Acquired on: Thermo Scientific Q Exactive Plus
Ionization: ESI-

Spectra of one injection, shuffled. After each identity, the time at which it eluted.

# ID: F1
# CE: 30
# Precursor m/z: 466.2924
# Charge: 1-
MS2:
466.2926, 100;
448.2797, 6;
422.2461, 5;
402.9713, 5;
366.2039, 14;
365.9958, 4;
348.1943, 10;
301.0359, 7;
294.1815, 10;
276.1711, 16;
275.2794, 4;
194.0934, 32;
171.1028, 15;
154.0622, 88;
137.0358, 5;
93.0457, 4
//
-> Ion formula probably C24H40N3O6-. (p = 0.51). RT = 8.79 min.
Peak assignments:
  466.2926 C24H40N3O6- (precursor)
  366.2039 C18H28N3O5-
  348.1943 C20H28O5-•
  294.1815 C15H24N3O3-
  276.1711 C15H22N3O2-
  194.0934 C9H12N3O2-
  171.1028 C9H15O3-
  154.0622 C6H8N3O2-
  137.0358 C6H5N2O2-
  93.0457 C5H5N2-

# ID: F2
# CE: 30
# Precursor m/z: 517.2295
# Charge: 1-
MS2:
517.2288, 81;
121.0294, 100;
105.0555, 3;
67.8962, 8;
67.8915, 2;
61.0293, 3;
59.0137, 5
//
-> Ion formula probably C24H37O12-. Class: Benzene and substituted derivatives. (p = 0.67). RT = 9.02 min.
Peak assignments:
  517.2288 C24H37O12- (precursor)
  121.0294 C7H5O2-
  59.0137 C2H3O2-
Structure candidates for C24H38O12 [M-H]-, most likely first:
  O=C(O)c1ccc(C(=O)OCCOCCOCCOCCOCCOCCOCCOCCO)cc1 (in silico) (0.08)
  O=C(O)c1cccc(C(=O)OCCOCCOCCOCCOCCOCCOCCOCCO)c1 (in silico) (0.03)
  O=C(O)OCCOCCOCCOCCOCCOCCOCCOCCOC(=O)c1ccccc1 (in silico) (0.03)
  other (0.86)

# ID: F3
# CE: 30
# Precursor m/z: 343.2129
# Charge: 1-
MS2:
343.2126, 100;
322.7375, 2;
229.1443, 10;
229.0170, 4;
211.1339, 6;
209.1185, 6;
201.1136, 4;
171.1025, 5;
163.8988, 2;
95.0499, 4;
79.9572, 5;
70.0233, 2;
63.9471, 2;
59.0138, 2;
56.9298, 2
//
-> Ion C18H31O6-, likely [M-H]- of C18H32O6; structure open. Class: Fatty Acyls. (p = 0.96). RT = 8.72 min.
Peak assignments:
  343.2126 C18H31O6- (precursor)
  229.1443 C12H21O4-
  211.1339 C12H19O3-
  209.1185 C12H17O3-
  201.1136 C10H17O4-
  171.1025 C9H15O3-
  95.0499 C6H7O-
  59.0138 C2H3O2-

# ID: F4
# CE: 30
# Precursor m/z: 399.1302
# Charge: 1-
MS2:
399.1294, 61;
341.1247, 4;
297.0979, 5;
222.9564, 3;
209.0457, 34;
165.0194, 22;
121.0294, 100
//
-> Ion C18H23O10-, likely [M-H]- of C18H24O10; structure open. Class: Benzene and substituted derivatives. (p = 0.95). RT = 8.55 min.
Peak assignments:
  399.1294 C18H23O10- (precursor)
  297.0979 C14H17O7-
  209.0457 C10H9O5-
  165.0194 C8H5O4-
  121.0294 C7H5O2-
Structure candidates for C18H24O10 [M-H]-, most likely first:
  O=C(O)COCCOCCOCCOC(=O)c1ccc(C(=O)OCCO)cc1 (in silico) (0.17)
  other (0.83)

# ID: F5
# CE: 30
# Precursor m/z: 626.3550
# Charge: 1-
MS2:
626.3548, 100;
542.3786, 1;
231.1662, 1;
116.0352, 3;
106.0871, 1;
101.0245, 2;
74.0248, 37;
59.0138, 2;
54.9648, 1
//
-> Ion C32H52NO11-, likely [M-H]- of C32H53NO11; structure open. Class: Steroids and steroid derivatives. (p = 0.96). RT = 8.89 min.
Peak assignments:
  626.3548 C32H52NO11- (precursor)
  116.0352 C4H6NO3-
  101.0245 C4H5O3-
  74.0248 C2H4NO2-
  59.0138 C2H3O2-

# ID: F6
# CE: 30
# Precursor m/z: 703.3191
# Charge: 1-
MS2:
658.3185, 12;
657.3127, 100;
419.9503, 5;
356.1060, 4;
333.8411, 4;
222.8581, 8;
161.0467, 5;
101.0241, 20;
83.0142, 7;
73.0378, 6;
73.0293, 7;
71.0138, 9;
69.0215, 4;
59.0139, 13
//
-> Ion formula probably C33H51O16-. (p = 0.83). RT = 8.63 min.
Peak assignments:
  657.3127 C32H49O14- loss of CH2O2
  101.0241 C4H5O3-
  83.0142 C4H3O2-
  73.0293 C3H5O2-
  71.0138 C3H3O2-
  59.0139 C2H3O2-

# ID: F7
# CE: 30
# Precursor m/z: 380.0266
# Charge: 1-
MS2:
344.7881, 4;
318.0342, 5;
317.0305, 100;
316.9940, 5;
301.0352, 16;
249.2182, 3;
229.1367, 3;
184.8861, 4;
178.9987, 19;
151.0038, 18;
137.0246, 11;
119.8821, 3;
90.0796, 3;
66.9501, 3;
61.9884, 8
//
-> Ion C15H10NO11-; neutral C15H11NO11, RDBE 11; structure open. RT = 8.35 min.
Peak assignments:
  137.0246 C7H5O3-

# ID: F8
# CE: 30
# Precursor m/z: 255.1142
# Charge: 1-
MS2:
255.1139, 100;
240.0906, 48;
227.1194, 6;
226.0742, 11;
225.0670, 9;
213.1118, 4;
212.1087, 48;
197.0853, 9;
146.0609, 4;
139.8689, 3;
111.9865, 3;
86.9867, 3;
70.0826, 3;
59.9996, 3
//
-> Ion C15H15N2O2-, likely [M-H]- of C15H16N2O2; structure open. (p = 0.96). RT = 8.68 min.
Peak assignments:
  255.1139 C15H15N2O2- (precursor)
  240.0906 C14H12N2O2-•
  227.1194 C14H15N2O- loss of CO
  226.0742 C13H10N2O2-•
  225.0670 C13H9N2O2- loss of C2H6
  212.1087 C14H14NO- loss of HNCO
  197.0853 C13H11NO-•
  146.0609 C9H8NO-

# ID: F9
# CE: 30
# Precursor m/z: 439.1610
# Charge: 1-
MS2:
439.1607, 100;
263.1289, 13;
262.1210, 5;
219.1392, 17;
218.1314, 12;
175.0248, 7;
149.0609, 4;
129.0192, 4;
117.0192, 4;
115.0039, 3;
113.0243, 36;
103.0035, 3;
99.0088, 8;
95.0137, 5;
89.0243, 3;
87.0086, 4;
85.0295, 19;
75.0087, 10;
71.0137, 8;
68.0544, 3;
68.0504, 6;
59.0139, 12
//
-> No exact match. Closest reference: alpha-CEHC glucuronide, Cc1c(C)c2c(c(C)c1OC1OC(C(=O)O)C(O)C(O)C1O)CCC(C)(CCC(=O)O)O2 ([M-H]- 453.1766), shifted by -14.0157 (-CH2). So [M-H]- of C21H28O10. Suggests one CH2 fewer (demethylated form or lower homolog). The scaffold is a hypothesis. RT = 8.53 min.
Peak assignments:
  439.1607 C21H27O10- (precursor)
  263.1289 C15H19O4-
  262.1210 C15H18O4-•
  219.1392 C14H19O2-
  218.1314 C14H18O2-•
  175.0248 C6H7O6-
  149.0609 C9H9O2-
  129.0192 C5H5O4-
  117.0192 C4H5O4-
  115.0039 C4H3O4-
  113.0243 C5H5O3-
  103.0035 C3H3O4-
  99.0088 C4H3O3-
  95.0137 C5H3O2-
  87.0086 C3H3O3-
  85.0295 C4H5O2-
  75.0087 C2H3O3-
  71.0137 C3H3O2-
  59.0139 C2H3O2-

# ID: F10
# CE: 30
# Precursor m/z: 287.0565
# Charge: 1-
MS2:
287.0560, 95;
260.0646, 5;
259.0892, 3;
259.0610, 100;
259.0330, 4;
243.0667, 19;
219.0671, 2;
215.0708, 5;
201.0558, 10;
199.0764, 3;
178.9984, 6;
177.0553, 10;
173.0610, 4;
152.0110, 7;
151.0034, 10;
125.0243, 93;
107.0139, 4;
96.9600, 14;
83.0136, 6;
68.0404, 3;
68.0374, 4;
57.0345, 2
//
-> Neutral formula C15H12O6 ([M-H]-); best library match Dihydrokaempferol, SMILES O=C1c2c(O)cc(O)cc2OC(c2ccc(O)cc2)C1O. Could also be Maesopsin (O=C1c2c(O)cc(O)cc2OC1(O)Cc1ccc(O)cc1). Compound class: Phenylpropanoids and polyketides / Flavonoids. RT = 8.44 min.
Peak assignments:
  287.0560 C15H11O6- (precursor)
  259.0610 C14H11O5- loss of CO
  243.0667 C14H11O4- loss of CO2
  215.0708 C13H11O3- loss of C2O3
  201.0558 C12H9O3- loss of C3H2O3
  199.0764 C13H11O2- loss of C2O4
  173.0610 C11H9O2-
  125.0243 C6H5O3-
  83.0136 C4H3O2-
  57.0345 C3H5O-

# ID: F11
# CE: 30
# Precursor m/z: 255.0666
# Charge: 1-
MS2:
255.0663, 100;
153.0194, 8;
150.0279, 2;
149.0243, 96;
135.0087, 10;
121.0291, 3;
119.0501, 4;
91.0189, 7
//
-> Level 2: Dihydrodaidzein | C15H12O4 | [M-H]- | O=C1c2ccc(O)cc2OCC1c1ccc(O)cc1. Class: Phenylpropanoids and polyketides > Isoflavonoids. RT = 9.29 min.
Peak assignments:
  255.0663 C15H11O4- (precursor)
  153.0194 C7H5O4-
  149.0243 C8H5O3-
  121.0291 C7H5O2-
  119.0501 C8H7O-

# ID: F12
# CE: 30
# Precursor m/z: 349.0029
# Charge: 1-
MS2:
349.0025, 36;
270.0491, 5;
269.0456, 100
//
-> Ion C15H9O8S-, likely [M-H]- of C15H10O8S; structure open. (p = 0.96). RT = 8.62 min.
Peak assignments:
  349.0025 C15H9O8S- (precursor)
  269.0456 C15H9O5- loss of SO3

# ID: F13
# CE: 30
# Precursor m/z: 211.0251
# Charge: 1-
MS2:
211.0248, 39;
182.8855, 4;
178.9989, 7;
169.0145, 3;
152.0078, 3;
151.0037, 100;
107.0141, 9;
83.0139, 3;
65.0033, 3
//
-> Composition C9H7O6-; not identified further. (p = 1.00). RT = 8.55 min

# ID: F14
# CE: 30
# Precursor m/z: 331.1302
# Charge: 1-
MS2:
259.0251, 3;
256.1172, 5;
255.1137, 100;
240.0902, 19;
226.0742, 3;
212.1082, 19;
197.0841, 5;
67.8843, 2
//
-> Ion formula probably C17H19N2O5-. (p = 0.66). RT = 8.84 min.
Peak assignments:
  255.1137 C15H15N2O2- loss of C2H4O3
  240.0902 C14H12N2O2-•
  212.1082 C14H14NO-

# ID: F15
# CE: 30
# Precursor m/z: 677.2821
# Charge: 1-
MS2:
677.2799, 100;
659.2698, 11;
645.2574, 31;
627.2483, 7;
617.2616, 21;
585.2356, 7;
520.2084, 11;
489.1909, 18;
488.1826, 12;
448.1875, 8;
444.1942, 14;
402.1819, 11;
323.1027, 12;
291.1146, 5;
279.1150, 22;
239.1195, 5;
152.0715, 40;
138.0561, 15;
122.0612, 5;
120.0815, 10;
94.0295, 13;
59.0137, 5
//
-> Composition C35H41N4O10-; not identified further. Class: Tetrapyrroles and derivatives. (p = 0.97). RT = 8.48 min.
Peak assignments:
  677.2799 C35H41N4O10- (precursor)
  659.2698 C35H39N4O9- loss of H2O
  645.2574 C34H37N4O9- loss of CH4O
  627.2483 C34H35N4O8- loss of CH6O2
  617.2616 C33H37N4O8- loss of C2H4O2
  585.2356 C32H33N4O7- loss of C3H8O3
  520.2084 C28H30N3O7-
  489.1909 C29H29O7-
  488.1826 C27H26N3O6-
  448.1875 C25H26N3O5-
  402.1819 C24H24N3O3-
  323.1027 C18H15N2O4-
  239.1195 C15H15N2O-
  152.0715 C8H10NO2-
  138.0561 C7H8NO2-
  122.0612 C7H8NO-
  120.0815 C8H10N-
  94.0295 C5H4NO-
  59.0137 C2H3O2-

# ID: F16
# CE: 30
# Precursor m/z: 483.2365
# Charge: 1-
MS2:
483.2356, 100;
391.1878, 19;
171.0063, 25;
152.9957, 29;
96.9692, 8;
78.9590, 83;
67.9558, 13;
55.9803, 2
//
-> Ion C21H40O10P-, likely [M-H]- of C21H41O10P; structure open. Class: Glycerophospholipids. (p = 0.78). RT = 9.23 min.
Peak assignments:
  483.2356 C21H40O10P- (precursor)
  391.1878 C18H32O7P- loss of C3H8O3
  171.0063 C3H8O6P-
  152.9957 C3H6O5P-
  96.9692 H2O4P-
  78.9590 O3P-

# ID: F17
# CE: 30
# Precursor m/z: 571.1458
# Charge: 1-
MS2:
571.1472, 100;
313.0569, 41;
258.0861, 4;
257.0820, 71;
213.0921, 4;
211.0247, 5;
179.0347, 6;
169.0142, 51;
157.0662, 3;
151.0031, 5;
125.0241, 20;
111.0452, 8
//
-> Composition C28H27O13-; not identified further. (p = 0.99). RT = 9.25 min.
Peak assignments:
  571.1472 C28H27O13- (precursor)
  313.0569 C13H13O9-
  257.0820 C15H13O4-
  213.0921 C14H13O2-
  211.0247 C9H7O6-
  179.0347 C9H7O4-
  169.0142 C7H5O5-
  157.0662 C11H9O-
  125.0241 C6H5O3-
  111.0452 C6H7O2-

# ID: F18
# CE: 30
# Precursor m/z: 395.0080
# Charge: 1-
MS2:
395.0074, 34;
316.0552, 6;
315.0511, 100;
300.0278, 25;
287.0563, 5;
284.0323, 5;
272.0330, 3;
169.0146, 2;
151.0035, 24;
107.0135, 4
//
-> Composition C16H11O10S-; not identified further. Class: Flavonoids. (p = 0.99). RT = 8.88 min.
Peak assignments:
  395.0074 C16H11O10S- (precursor)
  315.0511 C16H11O7- loss of SO3
  300.0278 C15H8O7-•
  287.0563 C15H11O6-
